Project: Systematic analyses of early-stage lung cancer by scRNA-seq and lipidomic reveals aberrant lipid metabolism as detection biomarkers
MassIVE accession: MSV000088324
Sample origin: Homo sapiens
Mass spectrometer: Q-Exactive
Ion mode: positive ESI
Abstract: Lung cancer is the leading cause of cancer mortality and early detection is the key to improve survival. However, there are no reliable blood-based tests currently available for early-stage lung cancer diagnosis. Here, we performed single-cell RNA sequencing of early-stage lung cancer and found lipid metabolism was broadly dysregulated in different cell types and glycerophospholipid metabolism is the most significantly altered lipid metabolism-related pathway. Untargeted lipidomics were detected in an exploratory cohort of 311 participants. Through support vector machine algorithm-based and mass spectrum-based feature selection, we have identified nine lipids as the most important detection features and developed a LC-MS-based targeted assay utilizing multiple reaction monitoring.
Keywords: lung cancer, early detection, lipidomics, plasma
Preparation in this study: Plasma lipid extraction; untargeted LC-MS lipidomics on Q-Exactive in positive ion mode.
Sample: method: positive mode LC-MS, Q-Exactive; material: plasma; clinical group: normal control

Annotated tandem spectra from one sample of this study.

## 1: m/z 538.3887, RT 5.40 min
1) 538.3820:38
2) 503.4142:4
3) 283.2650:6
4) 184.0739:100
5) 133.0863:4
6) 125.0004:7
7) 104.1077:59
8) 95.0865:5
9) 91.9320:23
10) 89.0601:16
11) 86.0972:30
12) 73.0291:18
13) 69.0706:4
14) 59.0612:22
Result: lysophosphatidylcholine; LPC 19:0; C27H56NO7P; [M+H]+.
Fragment ions: 283.2650: C18H35O2+; 184.0739: C5H15NO4P+; 125.0004: C2H6O4P+; 104.1077: C5H14NO+; 95.0865: C7H11+; 86.0972: C5H12N+; 73.0291: C3H5O2+; 69.0706: C5H9+

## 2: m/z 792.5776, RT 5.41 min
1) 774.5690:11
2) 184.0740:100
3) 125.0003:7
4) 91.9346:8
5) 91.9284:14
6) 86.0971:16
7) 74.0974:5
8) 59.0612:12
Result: [M+H]+ of PC 34:1;O2, C42H82NO10P. Estimated probability 0.90.
Fragment ions: 774.5690: C42H81NO9P+; 184.0740: C5H15NO4P+; 125.0003: C2H6O4P+; 86.0971: C5H12N+; 74.0974: C4H12N+

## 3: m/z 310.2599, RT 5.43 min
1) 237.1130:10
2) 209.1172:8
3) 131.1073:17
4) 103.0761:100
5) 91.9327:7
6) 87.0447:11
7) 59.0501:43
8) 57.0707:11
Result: Likely formula C15H32O5 ([M+NH4]+, ion C15H36NO5+). Class: Organooxygen compounds. Estimated probability 0.97.
Structure candidates for C15H32O5 [M+NH4]+, most likely first: CCCCOCCOCCOCOCCOCCCC (in silico) 0.19; other 0.81
Fragment ions: 131.1073: C7H15O2+; 103.0761: C5H11O2+; 87.0447: C4H7O2+; 59.0501: C3H7O+; 57.0707: C4H9+

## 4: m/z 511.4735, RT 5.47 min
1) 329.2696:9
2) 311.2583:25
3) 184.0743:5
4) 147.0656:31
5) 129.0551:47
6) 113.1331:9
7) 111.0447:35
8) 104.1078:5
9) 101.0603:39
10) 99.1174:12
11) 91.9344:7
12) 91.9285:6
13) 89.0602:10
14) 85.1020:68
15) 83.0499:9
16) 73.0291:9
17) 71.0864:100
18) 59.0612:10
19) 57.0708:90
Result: Composition C32H63O4+; not identified further. Class: Fatty Acyls. Estimated probability 0.99.
Fragment ions: 329.2696: C19H37O4+; 311.2583: C19H35O3+; 147.0656: C6H11O4+; 129.0551: C6H9O3+; 113.1331: C8H17+; 111.0447: C6H7O2+; 101.0603: C5H9O2+; 99.1174: C7H15+; 85.1020: C6H13+; 83.0499: C5H7O+; 73.0291: C3H5O2+; 71.0864: C5H11+; 57.0708: C4H9+

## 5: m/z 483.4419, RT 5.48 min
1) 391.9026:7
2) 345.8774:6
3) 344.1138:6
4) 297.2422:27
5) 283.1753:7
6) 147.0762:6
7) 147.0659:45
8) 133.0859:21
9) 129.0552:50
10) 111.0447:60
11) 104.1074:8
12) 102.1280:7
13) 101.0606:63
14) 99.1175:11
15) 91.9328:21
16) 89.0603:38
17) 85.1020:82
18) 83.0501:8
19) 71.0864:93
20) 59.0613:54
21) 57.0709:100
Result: Likely formula C30H58O4 ([M+H]+, ion C30H59O4+). Class: Fatty Acyls. Estimated probability 0.96.
Structure candidates for C30H58O4 [M+H]+, most likely first: bis(10-methylundecyl) hexanedioate, CC(C)CCCCCCCCCOC(=O)CCCCC(=O)OCCCCCCCCCC(C)C 0.24; didodecyl hexanedioate, CCCCCCCCCCCCOC(=O)CCCCC(=O)OCCCCCCCCCCCC 0.09; bis(2-ethyldecyl) hexanedioate, CCCCCCCCC(CC)COC(=O)CCCCC(=O)OCC(CC)CCCCCCCC 0.05; bis(2-butyloctyl) hexanedioate, CCCCCCC(CCCC)COC(=O)CCCCC(=O)OCC(CCCC)CCCCCC 0.04; other 0.58
Fragment ions: 297.2422: C18H33O3+; 147.0659: C6H11O4+; 129.0552: C6H9O3+; 111.0447: C6H7O2+; 101.0606: C5H9O2+; 99.1175: C7H15+; 85.1020: C6H13+; 83.0501: C5H7O+; 71.0864: C5H11+; 57.0709: C4H9+

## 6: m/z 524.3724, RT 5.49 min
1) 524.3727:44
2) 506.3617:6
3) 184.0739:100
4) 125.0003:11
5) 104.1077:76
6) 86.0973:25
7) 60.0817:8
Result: Fragments are those of a lysophosphatidylcholine. Mass fits LPC 18:0, C26H54NO7P, as [M+H]+.
Fragment ions: 524.3727: precursor; 506.3617: C26H53NO6P+; 184.0739: C5H15NO4P+; 125.0003: C2H6O4P+; 104.1077: C5H14NO+; 86.0973: C5H12N+; 60.0817: C3H10N+

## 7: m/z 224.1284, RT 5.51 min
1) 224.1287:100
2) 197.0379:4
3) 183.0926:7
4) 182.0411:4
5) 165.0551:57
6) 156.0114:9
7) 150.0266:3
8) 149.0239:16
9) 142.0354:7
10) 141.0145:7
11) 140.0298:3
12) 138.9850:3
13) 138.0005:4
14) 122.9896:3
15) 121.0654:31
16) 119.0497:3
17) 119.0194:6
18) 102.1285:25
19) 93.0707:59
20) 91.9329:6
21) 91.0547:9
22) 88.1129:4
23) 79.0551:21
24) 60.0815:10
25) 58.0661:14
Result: Composition C12H18NO3+; not identified further. Estimated probability 1.00.
Fragment ions: 224.1287: precursor; 165.0551: C9H9O3+; 121.0654: C8H9O+; 119.0497: C8H7O+; 93.0707: C7H9+; 91.0547: C7H7+; 88.1129: C5H14N+; 79.0551: C6H7+; 60.0815: C3H10N+; 58.0661: C3H8N+

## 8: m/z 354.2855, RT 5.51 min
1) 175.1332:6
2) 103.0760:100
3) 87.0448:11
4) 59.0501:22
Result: Likely formula C17H36O6 ([M+NH4]+, ion C17H40NO6+). Class: Organooxygen compounds. Estimated probability 0.95.
Structure candidates for C17H36O6 [M+NH4]+, most likely first: CCCCOCCOCCOCOCCOCCOCCCC 0.42; other 0.58
Fragment ions: 175.1332: C9H19O3+; 103.0760: C5H11O2+; 87.0448: C4H7O2+; 59.0501: C3H7O+

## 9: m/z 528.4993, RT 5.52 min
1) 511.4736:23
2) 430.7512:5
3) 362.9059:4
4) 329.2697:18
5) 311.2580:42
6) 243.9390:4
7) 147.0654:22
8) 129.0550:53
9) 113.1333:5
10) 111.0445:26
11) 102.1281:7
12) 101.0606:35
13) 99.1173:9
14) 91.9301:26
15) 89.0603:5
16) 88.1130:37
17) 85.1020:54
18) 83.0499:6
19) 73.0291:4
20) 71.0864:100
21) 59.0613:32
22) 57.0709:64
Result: Composition C32H66NO4+; not identified further. Class: Fatty Acyls. Estimated probability 0.95.
Fragment ions: 511.4736: C32H63O4+; 329.2697: C19H37O4+; 147.0654: C6H11O4+; 129.0550: C6H9O3+; 113.1333: C8H17+; 111.0445: C6H7O2+; 101.0606: C5H9O2+; 99.1173: C7H15+; 85.1020: C6H13+; 83.0499: C5H7O+; 73.0291: C3H5O2+; 71.0864: C5H11+; 57.0709: C4H9+

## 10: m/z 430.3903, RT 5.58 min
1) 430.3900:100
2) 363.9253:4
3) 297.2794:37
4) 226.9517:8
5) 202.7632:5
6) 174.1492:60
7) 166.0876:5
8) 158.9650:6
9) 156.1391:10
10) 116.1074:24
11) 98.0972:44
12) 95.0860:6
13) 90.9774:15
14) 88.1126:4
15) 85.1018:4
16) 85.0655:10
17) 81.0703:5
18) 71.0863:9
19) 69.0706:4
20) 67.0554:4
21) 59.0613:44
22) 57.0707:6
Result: Likely formula C25H51NO4 ([M+H]+, ion C25H52NO4+). Class: Fatty Acyls. Estimated probability 0.94.
Structure candidates for C25H51NO4 [M+H]+, most likely first: CCCCCCCCCCCCCCCC(=O)OC(C)CN(CC(C)O)CC(C)O (in silico) 0.19; other 0.81
Fragment ions: 430.3900: precursor; 297.2794: C19H37O2+; 174.1492: C9H20NO2+; 156.1391: C9H18NO+; 116.1074: C6H14NO+; 98.0972: C6H12N+; 95.0860: C7H11+; 88.1126: C5H14N+; 85.1018: C6H13+; 85.0655: C5H9O+; 81.0703: C6H9+; 71.0863: C5H11+; 69.0706: C5H9+; 67.0554: C5H7+; 57.0707: C4H9+

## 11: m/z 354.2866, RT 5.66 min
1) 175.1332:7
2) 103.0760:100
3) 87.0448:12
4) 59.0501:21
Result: Likely formula C17H36O6 ([M+NH4]+, ion C17H40NO6+). Class: Organooxygen compounds. Estimated probability 0.95.
Structure candidates for C17H36O6 [M+NH4]+, most likely first: CCCCOCCOCCOCOCCOCCOCCCC 0.42; other 0.58
Fragment ions: 175.1332: C9H19O3+; 103.0760: C5H11O2+; 87.0448: C4H7O2+; 59.0501: C3H7O+

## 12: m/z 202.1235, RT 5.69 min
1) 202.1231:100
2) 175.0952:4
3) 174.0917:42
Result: Composition C13H16NO+; not identified further. Estimated probability 1.00.
Fragment ions: 202.1231: precursor; 174.0917: C11H12NO+

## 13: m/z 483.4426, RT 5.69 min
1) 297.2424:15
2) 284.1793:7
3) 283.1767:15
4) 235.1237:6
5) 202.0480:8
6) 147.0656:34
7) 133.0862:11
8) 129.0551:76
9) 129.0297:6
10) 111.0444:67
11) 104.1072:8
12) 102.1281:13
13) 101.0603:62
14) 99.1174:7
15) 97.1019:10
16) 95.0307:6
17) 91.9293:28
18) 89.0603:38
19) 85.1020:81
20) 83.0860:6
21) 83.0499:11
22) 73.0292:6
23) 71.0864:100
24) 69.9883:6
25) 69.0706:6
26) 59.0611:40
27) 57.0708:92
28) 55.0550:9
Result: Likely formula C30H58O4 ([M+H]+, ion C30H59O4+). Class: Fatty Acyls. Estimated probability 0.96.
Structure candidates for C30H58O4 [M+H]+, most likely first: bis(10-methylundecyl) hexanedioate, CC(C)CCCCCCCCCOC(=O)CCCCC(=O)OCCCCCCCCCC(C)C 0.24; didodecyl hexanedioate, CCCCCCCCCCCCOC(=O)CCCCC(=O)OCCCCCCCCCCCC 0.09; bis(2-ethyldecyl) hexanedioate, CCCCCCCCC(CC)COC(=O)CCCCC(=O)OCC(CC)CCCCCCCC 0.05; bis(2-butyloctyl) hexanedioate, CCCCCCC(CCCC)COC(=O)CCCCC(=O)OCC(CCCC)CCCCCC 0.04; other 0.58
Fragment ions: 297.2424: C18H33O3+; 147.0656: C6H11O4+; 129.0551: C6H9O3+; 111.0444: C6H7O2+; 101.0603: C5H9O2+; 99.1174: C7H15+; 97.1019: C7H13+; 85.1020: C6H13+; 83.0860: C6H11+; 83.0499: C5H7O+; 73.0292: C3H5O2+; 71.0864: C5H11+; 69.0706: C5H9+; 57.0708: C4H9+; 55.0550: C4H7+

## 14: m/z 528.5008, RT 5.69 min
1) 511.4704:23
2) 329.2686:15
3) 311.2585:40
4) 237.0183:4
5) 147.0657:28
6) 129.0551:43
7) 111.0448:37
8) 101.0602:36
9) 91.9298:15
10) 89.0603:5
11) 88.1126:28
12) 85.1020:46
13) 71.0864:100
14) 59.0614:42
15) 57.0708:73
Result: Composition C32H66NO4+; not identified further. Class: Fatty Acyls. Estimated probability 1.00.
Fragment ions: 329.2686: C19H37O4+; 147.0657: C6H11O4+; 129.0551: C6H9O3+; 111.0448: C6H7O2+; 101.0602: C5H9O2+; 85.1020: C6H13+; 71.0864: C5H11+; 57.0708: C4H9+

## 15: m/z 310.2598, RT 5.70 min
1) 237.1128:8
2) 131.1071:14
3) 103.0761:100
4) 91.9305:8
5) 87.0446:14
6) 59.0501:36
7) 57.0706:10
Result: Likely formula C15H32O5 ([M+NH4]+, ion C15H36NO5+). Class: Organooxygen compounds. Estimated probability 0.97.
Structure candidates for C15H32O5 [M+NH4]+, most likely first: CCCCOCCOCCOCOCCOCCCC (in silico) 0.19; other 0.81
Fragment ions: 131.1071: C7H15O2+; 103.0761: C5H11O2+; 87.0446: C4H7O2+; 59.0501: C3H7O+; 57.0706: C4H9+

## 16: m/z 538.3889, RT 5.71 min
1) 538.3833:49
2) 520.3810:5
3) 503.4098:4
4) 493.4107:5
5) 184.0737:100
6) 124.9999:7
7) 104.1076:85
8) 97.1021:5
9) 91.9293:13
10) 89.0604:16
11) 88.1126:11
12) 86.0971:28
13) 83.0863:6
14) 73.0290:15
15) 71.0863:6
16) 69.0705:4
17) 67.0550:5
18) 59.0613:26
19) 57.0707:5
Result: [M+H]+ of LPC 19:0, C27H56NO7P (rule-based lipid annotation). The spectrum gives chain length, not branching or attachment site.
Fragment ions: 520.3810: C27H55NO6P+; 184.0737: C5H15NO4P+; 124.9999: C2H6O4P+; 104.1076: C5H14NO+; 97.1021: C7H13+; 88.1126: C5H14N+; 86.0971: C5H12N+; 83.0863: C6H11+; 73.0290: C3H5O2+; 71.0863: C5H11+; 69.0705: C5H9+; 67.0550: C5H7+; 57.0707: C4H9+

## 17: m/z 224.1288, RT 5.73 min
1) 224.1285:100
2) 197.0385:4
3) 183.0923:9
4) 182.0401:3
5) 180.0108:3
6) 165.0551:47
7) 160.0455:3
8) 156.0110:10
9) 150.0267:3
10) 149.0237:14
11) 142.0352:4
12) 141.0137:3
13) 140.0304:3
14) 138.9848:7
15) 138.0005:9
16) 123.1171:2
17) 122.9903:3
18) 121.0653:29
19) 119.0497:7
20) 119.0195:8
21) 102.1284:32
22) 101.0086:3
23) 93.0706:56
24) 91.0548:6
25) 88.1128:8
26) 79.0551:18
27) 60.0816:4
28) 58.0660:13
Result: Composition C12H18NO3+; not identified further. Estimated probability 1.00.
Fragment ions: 224.1285: precursor; 165.0551: C9H9O3+; 123.1171: C9H15+; 121.0653: C8H9O+; 119.0497: C8H7O+; 93.0706: C7H9+; 91.0548: C7H7+; 88.1128: C5H14N+; 79.0551: C6H7+; 60.0816: C3H10N+; 58.0660: C3H8N+

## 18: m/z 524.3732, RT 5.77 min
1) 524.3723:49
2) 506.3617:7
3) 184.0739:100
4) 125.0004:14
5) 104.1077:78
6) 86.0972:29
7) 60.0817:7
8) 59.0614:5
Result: LPC 18:0, C26H54NO7P, [M+H]+; lysophosphatidylcholine by its class-specific fragments.
Fragment ions: 524.3723: precursor; 506.3617: C26H53NO6P+; 184.0739: C5H15NO4P+; 125.0004: C2H6O4P+; 104.1077: C5H14NO+; 86.0972: C5H12N+; 60.0817: C3H10N+

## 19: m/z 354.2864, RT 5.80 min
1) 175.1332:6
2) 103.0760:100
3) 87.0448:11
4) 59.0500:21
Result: Likely formula C17H36O6 ([M+NH4]+, ion C17H40NO6+). Class: Organooxygen compounds. Estimated probability 0.95.
Structure candidates for C17H36O6 [M+NH4]+, most likely first: CCCCOCCOCCOCOCCOCCOCCCC 0.42; other 0.58
Fragment ions: 175.1332: C9H19O3+; 103.0760: C5H11O2+; 87.0448: C4H7O2+; 59.0500: C3H7O+

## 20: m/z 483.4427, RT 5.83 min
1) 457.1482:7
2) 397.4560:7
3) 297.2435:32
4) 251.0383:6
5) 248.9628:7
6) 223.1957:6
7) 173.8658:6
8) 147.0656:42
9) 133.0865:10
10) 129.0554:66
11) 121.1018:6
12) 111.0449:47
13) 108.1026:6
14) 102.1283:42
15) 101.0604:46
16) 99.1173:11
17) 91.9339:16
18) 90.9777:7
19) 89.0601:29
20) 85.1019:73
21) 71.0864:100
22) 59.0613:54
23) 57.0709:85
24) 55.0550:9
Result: Likely formula C30H58O4 ([M+H]+, ion C30H59O4+). Class: Fatty Acyls. Estimated probability 0.96.
Structure candidates for C30H58O4 [M+H]+, most likely first: bis(10-methylundecyl) hexanedioate, CC(C)CCCCCCCCCOC(=O)CCCCC(=O)OCCCCCCCCCC(C)C 0.24; didodecyl hexanedioate, CCCCCCCCCCCCOC(=O)CCCCC(=O)OCCCCCCCCCCCC 0.09; bis(2-ethyldecyl) hexanedioate, CCCCCCCCC(CC)COC(=O)CCCCC(=O)OCC(CC)CCCCCCCC 0.05; bis(2-butyloctyl) hexanedioate, CCCCCCC(CCCC)COC(=O)CCCCC(=O)OCC(CCCC)CCCCCC 0.04; other 0.58
Fragment ions: 297.2435: C18H33O3+; 147.0656: C6H11O4+; 129.0554: C6H9O3+; 121.1018: C9H13+; 111.0449: C6H7O2+; 101.0604: C5H9O2+; 99.1173: C7H15+; 85.1019: C6H13+; 71.0864: C5H11+; 57.0709: C4H9+; 55.0550: C4H7+

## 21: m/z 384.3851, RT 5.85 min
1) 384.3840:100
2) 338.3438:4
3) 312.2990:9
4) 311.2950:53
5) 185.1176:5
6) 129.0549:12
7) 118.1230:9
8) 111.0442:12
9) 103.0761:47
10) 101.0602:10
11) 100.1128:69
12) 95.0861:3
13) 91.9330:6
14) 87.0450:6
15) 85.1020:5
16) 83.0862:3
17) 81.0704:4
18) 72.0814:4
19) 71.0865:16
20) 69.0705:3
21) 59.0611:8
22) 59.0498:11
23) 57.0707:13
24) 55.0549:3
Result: Ion formula probably C24H50NO2+. Estimated probability 0.67.
Fragment ions: 384.3840: precursor; 338.3438: C22H44NO+; 311.2950: C20H39O2+; 118.1230: C6H16NO+; 103.0761: C5H11O2+; 101.0602: C5H9O2+; 100.1128: C6H14N+; 95.0861: C7H11+; 87.0450: C4H7O2+; 85.1020: C6H13+; 83.0862: C6H11+; 81.0704: C6H9+; 72.0814: C4H10N+; 71.0865: C5H11+; 69.0705: C5H9+; 59.0498: C3H7O+; 57.0707: C4H9+; 55.0549: C4H7+

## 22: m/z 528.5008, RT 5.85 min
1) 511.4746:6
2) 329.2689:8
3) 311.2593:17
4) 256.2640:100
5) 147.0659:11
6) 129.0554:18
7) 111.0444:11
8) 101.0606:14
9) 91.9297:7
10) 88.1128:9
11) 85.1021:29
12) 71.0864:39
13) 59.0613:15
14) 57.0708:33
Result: Composition C32H66NO4+; not identified further. Class: Fatty Acyls. Estimated probability 0.99.
Fragment ions: 511.4746: C32H63O4+; 329.2689: C19H37O4+; 256.2640: C16H34NO+; 147.0659: C6H11O4+; 129.0554: C6H9O3+; 111.0444: C6H7O2+; 101.0606: C5H9O2+; 85.1021: C6H13+; 71.0864: C5H11+; 57.0708: C4H9+
